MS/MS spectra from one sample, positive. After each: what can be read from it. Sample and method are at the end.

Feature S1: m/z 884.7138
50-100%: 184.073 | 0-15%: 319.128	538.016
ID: Precursor ion composition C51H99NO8P+; no structure assigned.
Annotated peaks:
- 184.073: C5H15NO4P+

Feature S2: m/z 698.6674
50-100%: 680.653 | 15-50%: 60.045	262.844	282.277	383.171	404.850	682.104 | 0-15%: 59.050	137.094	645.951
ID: Ion C43H88NO5+, likely [M+H]+ of C43H87NO5; structure open.
Annotated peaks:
- 59.050: C3H7O+
- 60.045: C2H6NO+
- 680.653: C43H86NO4+ (H2O lost)

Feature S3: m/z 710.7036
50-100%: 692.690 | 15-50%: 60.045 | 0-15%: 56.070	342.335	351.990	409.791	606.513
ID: Ion C45H92NO4+, likely [M+H]+ of C45H91NO4; structure open. Class: Sphingolipids.
Annotated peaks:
- 60.045: C2H6NO+
- 692.690: C45H90NO3+ (H2O lost)

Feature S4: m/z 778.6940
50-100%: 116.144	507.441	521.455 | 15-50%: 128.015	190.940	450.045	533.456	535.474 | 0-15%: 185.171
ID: Ion formula C48H92NO6+; adduct and structure open.
Annotated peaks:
- 507.441: C32H59O4+
- 521.455: C33H61O4+
- 533.456: C34H61O4+
- 535.474: C34H63O4+

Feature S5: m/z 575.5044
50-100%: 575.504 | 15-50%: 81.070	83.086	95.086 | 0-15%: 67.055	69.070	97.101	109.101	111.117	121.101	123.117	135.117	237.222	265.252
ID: Ion formula C37H67O4+; adduct and structure open.
Annotated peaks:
- 67.055: C5H7+
- 69.070: C5H9+
- 81.070: C6H9+
- 83.086: C6H11+
- 95.086: C7H11+
- 97.101: C7H13+
- 109.101: C8H13+
- 111.117: C8H15+
- 121.101: C9H13+
- 123.117: C9H15+
- 135.117: C10H15+
- 237.222: C16H29O+
- 265.252: C18H33O+
- 575.504: C37H67O4+ (precursor)

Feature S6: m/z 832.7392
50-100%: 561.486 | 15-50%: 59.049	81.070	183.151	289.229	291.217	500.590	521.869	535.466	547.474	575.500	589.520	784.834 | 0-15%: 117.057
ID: Lipid: TG 49:3 (C52H94O6, [M+NH4]+). Sum composition; the individual chains are not resolved.
Annotated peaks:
- 59.049: C3H7O+
- 81.070: C6H9+
- 117.057: C8H7N+•
- 291.217: C15H31O5+
- 547.474: C35H63O4+
- 589.520: C38H69O4+

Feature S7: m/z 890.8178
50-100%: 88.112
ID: Ion formula C56H108NO6+; adduct and structure open.

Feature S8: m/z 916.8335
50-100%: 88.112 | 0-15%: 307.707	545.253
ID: Ion formula C58H110NO6+; adduct and structure open. Class: Glycerolipids.

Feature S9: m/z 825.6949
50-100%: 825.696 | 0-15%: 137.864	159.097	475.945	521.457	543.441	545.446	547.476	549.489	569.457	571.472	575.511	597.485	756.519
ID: Ion C51H94NaO6+, likely [M+Na]+ of C51H94O6; structure open. Class: Glycerolipids.
Annotated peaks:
- 543.441: C35H59O4+
- 549.489: C35H65O4+
- 569.457: C35H62NaO4+
- 597.485: C37H66NaO4+
- 825.696: C51H94NaO6+ (precursor)

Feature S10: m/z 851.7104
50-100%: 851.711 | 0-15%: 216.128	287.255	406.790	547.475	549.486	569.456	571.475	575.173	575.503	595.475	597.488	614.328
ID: Ion C53H96NaO6+, likely [M+Na]+ of C53H96O6; structure open.
Annotated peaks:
- 547.475: C35H63O4+
- 571.475: C37H63O4+
- 851.711: C53H96NaO6+ (precursor)

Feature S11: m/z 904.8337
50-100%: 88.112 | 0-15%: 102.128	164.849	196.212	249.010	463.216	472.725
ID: Ion formula C57H110NO6+; adduct and structure open.

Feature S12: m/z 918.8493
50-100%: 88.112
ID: Ion formula C58H112NO6+; adduct and structure open. Class: Glycerolipids.

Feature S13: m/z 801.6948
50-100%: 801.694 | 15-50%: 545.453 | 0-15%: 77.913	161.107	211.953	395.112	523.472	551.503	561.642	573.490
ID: Best ion formula, uncertain: C49H94NaO6+.
Annotated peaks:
- 545.453: C33H62NaO4+
- 801.694: C49H94NaO6+ (precursor)

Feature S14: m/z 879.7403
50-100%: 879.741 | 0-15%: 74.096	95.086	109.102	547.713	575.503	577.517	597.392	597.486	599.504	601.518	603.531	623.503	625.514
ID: Ion C55H100NaO6+, likely [M+Na]+ of C55H100O6; structure open.
Annotated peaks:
- 95.086: C7H11+
- 109.102: C8H13+
- 577.517: C35H70NaO4+
- 603.531: C37H72NaO4+
- 623.503: C39H68NaO4+
- 879.741: C55H100NaO6+ (precursor)

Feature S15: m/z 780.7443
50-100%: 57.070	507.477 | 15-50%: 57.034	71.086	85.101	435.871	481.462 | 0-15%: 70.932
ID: Ion C49H98NO5+, likely [M+NH4]+ of C49H94O5; structure open.
Annotated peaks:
- 57.034: C3H5O+
- 57.070: C4H9+
- 71.086: C5H11+
- 85.101: C6H13+
- 481.462: C31H61O3+
- 507.477: C33H63O3+

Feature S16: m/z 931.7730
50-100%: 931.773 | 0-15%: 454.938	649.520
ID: Best ion formula, uncertain: C59H104NaO6+.

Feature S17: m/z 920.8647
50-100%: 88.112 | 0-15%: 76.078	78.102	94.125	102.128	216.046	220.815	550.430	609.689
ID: Ion formula C58H114NO6+; adduct and structure open.

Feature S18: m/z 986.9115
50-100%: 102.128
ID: Ion formula C63H120NO6+; adduct and structure open.

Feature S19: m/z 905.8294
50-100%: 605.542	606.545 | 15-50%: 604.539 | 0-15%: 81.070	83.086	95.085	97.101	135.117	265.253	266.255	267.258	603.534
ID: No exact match. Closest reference: TG 54:2 ([M+NH4]+ 904.8328), shifted by +0.9952 (+N -CH). That gives C56H105NO6 ([M+NH4]+). Treat the relationship as a lead only.
Annotated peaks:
- 95.085: C7H11+
- 97.101: C7H13+
- 135.117: C10H15+
- 265.253: C18H33O+
- 603.534: C39H71O4+
- 606.545: C38H72NO4+

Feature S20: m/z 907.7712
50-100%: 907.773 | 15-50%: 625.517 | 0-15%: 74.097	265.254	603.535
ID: Best ion formula, uncertain: C57H104NaO6+.

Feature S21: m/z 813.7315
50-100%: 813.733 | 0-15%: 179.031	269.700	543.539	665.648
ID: Best ion formula, uncertain: C51H98NaO5+.
Annotated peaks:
- 179.031: C7H8NaO4+
- 665.648: C43H85O4+ (C8H13NaO lost)
- 813.733: C51H98NaO5+ (precursor)

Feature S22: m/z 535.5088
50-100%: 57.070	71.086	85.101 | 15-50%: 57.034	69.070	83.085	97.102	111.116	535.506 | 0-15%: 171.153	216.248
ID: The ion is best explained as C35H67O3+.
Annotated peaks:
- 57.034: C3H5O+
- 57.070: C4H9+
- 69.070: C5H9+
- 71.086: C5H11+
- 83.085: C6H11+
- 85.101: C6H13+
- 97.102: C7H13+
- 111.116: C8H15+
- 535.506: C35H67O3+ (precursor)

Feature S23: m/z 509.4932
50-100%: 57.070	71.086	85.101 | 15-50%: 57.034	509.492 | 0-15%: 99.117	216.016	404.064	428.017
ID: Best ion formula, uncertain: C33H65O3+.
Annotated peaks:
- 57.034: C3H5O+
- 57.070: C4H9+
- 71.086: C5H11+
- 85.101: C6H13+
- 99.117: C7H15+
- 509.492: C33H65O3+ (precursor)

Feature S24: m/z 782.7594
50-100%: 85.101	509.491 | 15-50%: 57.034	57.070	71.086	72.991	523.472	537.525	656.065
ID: Ion C49H100NO5+, likely [M+NH4]+ of C49H96O5; structure open.
Annotated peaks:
- 57.034: C3H5O+
- 57.070: C4H9+
- 71.086: C5H11+
- 85.101: C6H13+
- 509.491: C33H65O3+
- 537.525: C35H69O3+

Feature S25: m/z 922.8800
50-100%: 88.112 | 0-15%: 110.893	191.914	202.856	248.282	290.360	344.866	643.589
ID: Ion formula C58H116NO6+; adduct and structure open.
Annotated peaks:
- 643.589: C39H79O6+

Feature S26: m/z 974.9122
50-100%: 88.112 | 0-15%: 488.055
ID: Ion formula C62H120NO6+; adduct and structure open.

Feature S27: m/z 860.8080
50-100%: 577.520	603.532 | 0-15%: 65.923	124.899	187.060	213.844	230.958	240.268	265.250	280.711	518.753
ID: Ion formula C55H106NO5+; adduct and structure open. This ion alone may not settle the call.
Annotated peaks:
- 187.060: C8H11O5+
- 240.268: C16H34N+
- 577.520: C37H69O4+

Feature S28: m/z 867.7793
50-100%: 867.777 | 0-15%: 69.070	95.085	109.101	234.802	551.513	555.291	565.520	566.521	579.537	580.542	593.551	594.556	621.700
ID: Best ion formula, uncertain: C55H104NaO5+.
Annotated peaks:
- 69.070: C5H9+
- 95.085: C7H11+
- 109.101: C8H13+
- 565.520: C36H69O4+
- 579.537: C37H71O4+
- 593.551: C38H73O4+
- 867.777: C55H104NaO5+ (precursor)

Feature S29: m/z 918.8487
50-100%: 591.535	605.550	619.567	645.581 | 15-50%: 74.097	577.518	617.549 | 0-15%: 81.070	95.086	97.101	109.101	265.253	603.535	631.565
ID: Ion formula C58H112NO6+; adduct and structure open.
Annotated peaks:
- 81.070: C6H9+
- 95.086: C7H11+
- 97.101: C7H13+
- 109.101: C8H13+
- 265.253: C18H33O+
- 577.518: C37H69O4+
- 591.535: C38H71O4+
- 603.535: C39H71O4+
- 605.550: C39H73O4+
- 617.549: C40H73O4+
- 619.567: C40H75O4+
- 631.565: C41H75O4+
- 645.581: C42H77O4+

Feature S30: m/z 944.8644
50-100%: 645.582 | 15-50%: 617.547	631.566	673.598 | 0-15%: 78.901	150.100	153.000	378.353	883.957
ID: Best ion formula, uncertain: C60H114NO6+.
Annotated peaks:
- 631.566: C41H75O4+
- 645.582: C42H77O4+
- 673.598: C43H79NO4+•

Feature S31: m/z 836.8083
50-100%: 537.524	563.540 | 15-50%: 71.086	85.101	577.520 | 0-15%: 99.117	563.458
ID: Best ion formula, uncertain: C53H106NO5+.
Annotated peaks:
- 71.086: C5H11+
- 85.101: C6H13+
- 99.117: C7H15+
- 537.524: C35H69O3+
- 563.540: C37H71O3+

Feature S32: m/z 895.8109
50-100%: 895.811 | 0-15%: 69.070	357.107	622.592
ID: Best ion formula, uncertain: C57H108NaO5+.
Annotated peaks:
- 69.070: C5H9+
- 895.811: C57H108NaO5+ (precursor)

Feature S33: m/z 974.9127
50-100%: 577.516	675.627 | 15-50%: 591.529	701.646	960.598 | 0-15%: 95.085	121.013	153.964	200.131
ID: Lipid: TG 59:2 (C62H116O6, [M+NH4]+). Sum composition; the individual chains are not resolved.
Annotated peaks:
- 95.085: C7H11+
- 121.013: C3H5O5+
- 675.627: C44H83O4+
- 701.646: C46H85O4+

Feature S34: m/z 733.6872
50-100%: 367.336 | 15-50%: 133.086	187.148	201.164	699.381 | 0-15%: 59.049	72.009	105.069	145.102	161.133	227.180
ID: Best formula C51H88O2 as [M+H]+; not identified further.
Annotated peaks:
- 59.049: C3H7O+
- 105.069: C8H9+
- 145.102: C11H13+
- 161.133: C12H17+
- 187.148: C14H19+
- 201.164: C15H21+
- 227.180: C17H23+
- 367.336: C27H43+

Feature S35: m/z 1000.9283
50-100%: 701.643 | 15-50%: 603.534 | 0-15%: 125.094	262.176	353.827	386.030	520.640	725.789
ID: Level 3: TG 61:3 | C64H118O6 | [M+NH4]+.
Annotated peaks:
- 603.534: C39H71O4+
- 701.643: C46H85O4+
- 725.789: C52H101+

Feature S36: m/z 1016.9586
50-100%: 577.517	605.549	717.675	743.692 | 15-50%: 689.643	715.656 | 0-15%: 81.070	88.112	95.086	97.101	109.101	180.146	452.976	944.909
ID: Ion formula C65H126NO6+; adduct and structure open. Class: Glycerolipids.
Annotated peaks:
- 81.070: C6H9+
- 95.086: C7H11+
- 97.101: C7H13+
- 109.101: C8H13+
- 605.549: C39H73O4+
- 689.643: C45H85O4+
- 717.675: C47H89O4+
- 743.692: C49H91O4+

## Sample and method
Source: Homo sapiens
Instrument: Thermo Q Exactive Orbitrap
Strain: 22Rv1
Genotype: wild type control
Material: prostate cancer cells
Extract: butanol-methanol 1:1
Run details: chromatography: Reversed phase; Acquity CSH C18 (100 x 2.1mm, 1.7um); condition: 22rv1_CTL
Dataset: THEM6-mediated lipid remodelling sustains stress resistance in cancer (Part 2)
